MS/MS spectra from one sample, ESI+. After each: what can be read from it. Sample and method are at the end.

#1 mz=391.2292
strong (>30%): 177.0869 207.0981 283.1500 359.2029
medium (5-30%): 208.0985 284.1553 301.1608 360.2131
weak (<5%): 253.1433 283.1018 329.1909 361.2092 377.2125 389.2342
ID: [M+H]+, C15H30N6O6, COCN(COC)c1nc(N(COC)COC)nc(N(COC)COC)n1, Hexa(methoxymethyl)melamine [level 2] A positional isomer or stereoisomer could give the same spectrum. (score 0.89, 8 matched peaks). It comes off at 5.3 min.
Annotated peaks: 377.2125 = C14H29N6O6+; 329.1909 = C13H25N6O4+; 283.1500 = C13H21N3O4+•; 207.0981 = C8H11N6O+; 177.0869 = C7H9N6+

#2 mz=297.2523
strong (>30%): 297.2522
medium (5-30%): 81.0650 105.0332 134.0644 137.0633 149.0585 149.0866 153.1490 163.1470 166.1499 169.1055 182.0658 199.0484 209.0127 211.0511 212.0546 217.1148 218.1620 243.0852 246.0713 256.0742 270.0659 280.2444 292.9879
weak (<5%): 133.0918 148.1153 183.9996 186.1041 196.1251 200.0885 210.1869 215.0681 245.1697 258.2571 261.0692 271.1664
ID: Not annotated. It comes off at 4.9 min.

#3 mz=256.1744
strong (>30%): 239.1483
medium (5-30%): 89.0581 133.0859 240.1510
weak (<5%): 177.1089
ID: Ion formula C10H26NO6+; adduct and structure open. This ion alone may not settle the call. Estimated probability 0.93. It comes off at 2.4 min.
Annotated peaks: 239.1483 = C10H23O6+; 133.0859 = C6H13O3+

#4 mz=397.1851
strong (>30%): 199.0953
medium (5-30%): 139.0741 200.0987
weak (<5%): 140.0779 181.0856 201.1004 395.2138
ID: Ion formula C20H29O8+; adduct and structure open. Estimated probability 0.93. It comes off at 3.8 min.
Annotated peaks: 199.0953 = C10H15O4+; 139.0741 = C8H11O2+

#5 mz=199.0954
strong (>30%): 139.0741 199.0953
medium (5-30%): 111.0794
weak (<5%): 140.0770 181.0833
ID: Likely formula C10H14O4 ([M+H]+, ion C10H15O4+). Estimated probability 0.91. It comes off at 3.6 min.
Annotated peaks: 199.0953 = precursor; 139.0741 = C8H11O2+; 111.0794 = C7H11O+

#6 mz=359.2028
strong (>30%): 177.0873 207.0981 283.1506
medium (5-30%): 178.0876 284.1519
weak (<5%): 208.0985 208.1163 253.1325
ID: Ion formula C14H27N6O5+; adduct and structure open. Estimated probability 0.97. It comes off at 5.3 min.
Candidates for C14H28N6O6 [M+H-H2O]+, with the chance of each: COCN(CO)c1nc(N(COC)COC)nc(N(COC)COC)n1 (0.30); other (0.70)
Annotated peaks: 207.0981 = C10H13N3O2+•; 177.0873 = C7H9N6+

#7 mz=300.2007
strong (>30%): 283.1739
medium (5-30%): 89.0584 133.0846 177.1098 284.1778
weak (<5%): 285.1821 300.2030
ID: Hexaethylene glycol, OCCOCCOCCOCCOCCOCCO; C12H26O7, [M+NH4]+. No standard was run. Class: Organooxygen compounds. Estimated probability 0.96. It comes off at 2.9 min.
Candidates for C12H26O7 [M+NH4]+, with the chance of each: Hexaethylene glycol, OCCOCCOCCOCCOCCOCCO (0.96); other (0.04)
Annotated peaks: 300.2030 = precursor; 283.1739 = C12H27O7+; 133.0846 = C6H13O3+ (*CCOCCOCCO); 89.0584 = C4H9O2+ (*CCOCCO)

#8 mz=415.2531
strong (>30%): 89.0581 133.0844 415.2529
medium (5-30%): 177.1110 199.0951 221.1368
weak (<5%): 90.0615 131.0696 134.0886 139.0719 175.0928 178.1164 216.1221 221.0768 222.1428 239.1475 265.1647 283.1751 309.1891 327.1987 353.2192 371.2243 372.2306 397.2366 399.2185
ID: Putatively Nonaethylene glycol (C18H38O10, [M+H]+): OCCOCCOCCOCCOCCOCCOCCOCCOCCO No standard was run, so an isomer is possible. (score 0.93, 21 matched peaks). It comes off at 3.6 min.
Annotated peaks: 415.2529 = precursor; 371.2243 = C16H35O9+; 327.1987 = C14H31O8+ (*OCCOCCOCCOCCOCCOCCOCCO); 309.1891 = C14H29O7+ (*CCOCCOCCOCCOCCOCCOCCO); 239.1475 = C10H23O6+ (*OCCOCCOCCOCCOCCO); 221.1368 = C10H21O5+ (*CCOCCOCCOCCOCCO); 177.1110 = C8H17O4+ (*CCOCCOCCOCCO); 133.0844 = C6H13O3+ (*CCOCCOCCO); 131.0696 = C6H11O3+; 89.0581 = C4H9O2+ (*CCOCCO)

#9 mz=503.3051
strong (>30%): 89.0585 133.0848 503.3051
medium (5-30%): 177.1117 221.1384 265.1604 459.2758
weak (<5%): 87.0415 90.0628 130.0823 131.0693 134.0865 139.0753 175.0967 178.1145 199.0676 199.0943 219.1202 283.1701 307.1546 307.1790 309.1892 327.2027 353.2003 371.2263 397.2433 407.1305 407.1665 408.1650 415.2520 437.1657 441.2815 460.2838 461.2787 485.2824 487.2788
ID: undecaethylene glycol, OCCOCCOCCOCCOCCOCCOCCOCCOCCOCCOCCO; C22H46O12, [M+H]+. No standard was run. Class: Organooxygen compounds. Estimated probability 0.94. It comes off at 3.9 min.
Candidates for C22H46O12 [M+H]+, with the chance of each: undecaethylene glycol, OCCOCCOCCOCCOCCOCCOCCOCCOCCOCCOCCO (0.94); other (0.06)
Annotated peaks: 503.3051 = precursor; 459.2758 = C20H43O11+; 415.2520 = C18H39O10+ (*OCCOCCOCCOCCOCCOCCOCCOCCOCCO); 371.2263 = C16H35O9+ (*OCCOCCOCCOCCOCCOCCOCCOCCO); 309.1892 = C14H29O7+ (*CCOCCOCCOCCOCCOCCOCCO); 199.0943 = C10H15O4+; 177.1117 = C8H17O4+ (*CCOCCOCCOCCO); 133.0848 = C6H13O3+ (*CCOCCOCCO); 89.0585 = C4H9O2+ (*CCOCCO)

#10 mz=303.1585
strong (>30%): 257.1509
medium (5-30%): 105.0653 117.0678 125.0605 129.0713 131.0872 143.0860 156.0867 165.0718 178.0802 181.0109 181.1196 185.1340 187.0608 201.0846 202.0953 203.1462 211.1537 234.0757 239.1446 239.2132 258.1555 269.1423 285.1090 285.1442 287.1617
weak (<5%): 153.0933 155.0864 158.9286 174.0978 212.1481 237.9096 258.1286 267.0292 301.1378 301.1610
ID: Ion formula C18H23O4+; adduct and structure open. Estimated probability 0.96. It comes off at 6.3 min.
Annotated peaks: 257.1509 = C17H21O2+

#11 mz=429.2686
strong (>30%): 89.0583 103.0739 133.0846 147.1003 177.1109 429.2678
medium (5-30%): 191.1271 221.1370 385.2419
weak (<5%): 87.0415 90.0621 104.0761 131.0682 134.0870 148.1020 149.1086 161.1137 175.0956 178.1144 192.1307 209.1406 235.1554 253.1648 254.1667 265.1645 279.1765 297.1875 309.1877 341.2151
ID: Ion formula C19H41O10+; adduct and structure open. Estimated probability 1.00. It comes off at 3.9 min.
Annotated peaks: 429.2678 = precursor; 385.2419 = C17H37O9+; 341.2151 = C15H33O8+; 309.1877 = C14H29O7+; 297.1875 = C13H29O7+; 221.1370 = C10H21O5+; 191.1271 = C9H19O4+; 177.1109 = C8H17O4+; 147.1003 = C7H15O3+; 133.0846 = C6H13O3+; 103.0739 = C5H11O2+; 89.0583 = C4H9O2+

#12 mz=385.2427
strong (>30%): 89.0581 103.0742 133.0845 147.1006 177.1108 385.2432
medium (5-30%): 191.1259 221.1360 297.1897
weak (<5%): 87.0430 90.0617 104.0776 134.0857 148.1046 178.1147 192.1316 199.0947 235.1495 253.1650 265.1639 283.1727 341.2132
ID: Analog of Nonaethylene glycol (OCCOCCOCCOCCOCCOCCOCCOCCOCCO); mass difference -30.0106, -CH2O. Likely C17H36O9, observed as [M+H]+. The formula is firmer than the structure. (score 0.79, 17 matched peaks). It comes off at 3.8 min.
Annotated peaks: 385.2432 = precursor; 341.2132 = C15H33O8+; 297.1897 = C13H29O7+; 283.1727 = C12H27O7+; 265.1639 = C12H25O6+; 221.1360 = C10H21O5+; 191.1259 = C9H19O4+; 177.1108 = C8H17O4+; 147.1006 = C7H15O3+; 133.0845 = C6H13O3+; 103.0742 = C5H11O2+; 89.0581 = C4H9O2+; 87.0430 = C4H7O2+

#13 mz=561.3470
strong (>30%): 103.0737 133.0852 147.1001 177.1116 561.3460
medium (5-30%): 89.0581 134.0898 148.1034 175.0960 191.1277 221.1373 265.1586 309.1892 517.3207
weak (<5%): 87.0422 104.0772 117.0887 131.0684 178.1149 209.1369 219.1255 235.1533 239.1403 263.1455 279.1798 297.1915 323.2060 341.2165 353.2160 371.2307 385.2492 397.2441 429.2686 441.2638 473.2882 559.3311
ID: Ion formula C25H53O13+; adduct and structure open. This ion alone may not settle the call. Estimated probability 0.93. It comes off at 4.4 min.
Annotated peaks: 561.3460 = precursor; 353.2160 = C16H33O8+; 309.1892 = C14H29O7+; 239.1403 = C17H19O+; 235.1533 = C11H23O5+; 221.1373 = C10H21O5+; 209.1369 = C9H21O5+; 177.1116 = C8H17O4+; 175.0960 = C8H15O4+; 147.1001 = C7H15O3+; 133.0852 = C6H13O3+; 131.0684 = C6H11O3+; 103.0737 = C5H11O2+

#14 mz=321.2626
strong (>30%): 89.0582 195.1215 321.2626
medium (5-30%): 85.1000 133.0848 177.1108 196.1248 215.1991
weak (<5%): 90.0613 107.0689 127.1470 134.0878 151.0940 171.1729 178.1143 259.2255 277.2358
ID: Likely formula C17H36O5 ([M+H]+, ion C17H37O5+). Estimated probability 0.97. It comes off at 7.5 min.
Candidates for C17H36O5 [M+H]+, with the chance of each: 2-[2-[2-(2-nonoxyethoxy)ethoxy]ethoxy]ethanol, CCCCCCCCCOCCOCCOCCOCCO (0.49); 2-[2-[2-[2-(7-methyloctoxy)ethoxy]ethoxy]ethoxy]ethanol, CC(C)CCCCCCOCCOCCOCCOCCO (0.04); 2-[2-[2-[2-(2-methyloctoxy)ethoxy]ethoxy]ethoxy]ethanol, CCCCCCC(C)COCCOCCOCCOCCO (0.04); 2-[2-[2-[2-(3-methyloctoxy)ethoxy]ethoxy]ethoxy]ethanol, CCCCCC(C)CCOCCOCCOCCOCCO (0.04); 2-[2-[2-[2-(6-methyloctoxy)ethoxy]ethoxy]ethoxy]ethanol, CCC(C)CCCCCOCCOCCOCCOCCO (0.03); other (0.36)
Annotated peaks: 321.2626 = precursor; 215.1991 = C13H27O2+; 195.1215 = C8H19O5+; 171.1729 = C11H23O+; 127.1470 = C9H19+; 107.0689 = C4H11O3+; 85.1000 = C6H13+

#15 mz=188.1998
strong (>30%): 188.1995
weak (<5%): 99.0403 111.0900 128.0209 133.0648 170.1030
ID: Unknown. It comes off at 5.3 min.

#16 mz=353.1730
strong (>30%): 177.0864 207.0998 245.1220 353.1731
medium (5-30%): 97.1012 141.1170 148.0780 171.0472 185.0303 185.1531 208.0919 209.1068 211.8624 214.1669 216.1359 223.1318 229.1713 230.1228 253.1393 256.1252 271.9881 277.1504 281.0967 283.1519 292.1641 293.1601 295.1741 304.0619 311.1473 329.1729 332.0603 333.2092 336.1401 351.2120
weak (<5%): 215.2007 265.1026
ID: Not annotated. It comes off at 7.1 min.

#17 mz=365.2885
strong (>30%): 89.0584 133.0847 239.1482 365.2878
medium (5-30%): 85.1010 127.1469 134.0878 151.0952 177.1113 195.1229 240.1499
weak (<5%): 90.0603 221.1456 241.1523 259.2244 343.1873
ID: Likely formula C19H40O6 ([M+H]+, ion C19H41O6+). Class: Organooxygen compounds. Estimated probability 0.98. It comes off at 7.5 min.
Candidates for C19H40O6 [M+H]+, with the chance of each: 3,6,9,12,15-Pentaoxatetracosan-1-ol, CCCCCCCCCOCCOCCOCCOCCOCCO (0.48); CC(C)CCCCCCOCCOCCOCCOCCOCCO (0.06); CCCCCC(C)CCOCCOCCOCCOCCOCCO (0.04); CCCCCCC(C)COCCOCCOCCOCCOCCO (0.04); other (0.38)
Annotated peaks: 365.2878 = precursor; 239.1482 = C10H23O6+; 177.1113 = C8H17O4+; 151.0952 = C6H15O4+; 133.0847 = C6H13O3+; 127.1469 = C9H19+; 89.0584 = C4H9O2+; 85.1010 = C6H13+

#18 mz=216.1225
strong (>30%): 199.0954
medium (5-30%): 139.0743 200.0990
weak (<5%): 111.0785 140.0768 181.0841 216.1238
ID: Ion formula C10H18NO4+; adduct and structure open. Estimated probability 1.00. It comes off at 3.9 min.
Annotated peaks: 216.1238 = precursor; 199.0954 = C10H15O4+; 181.0841 = C10H13O3+; 139.0743 = C8H11O2+

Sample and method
Source given for the study: Sediment community
Acquired on: maXis
Extract: methanol
Material: sediment extract
Method: maXis
Data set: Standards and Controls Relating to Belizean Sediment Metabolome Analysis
Tags: Sediment metabolome
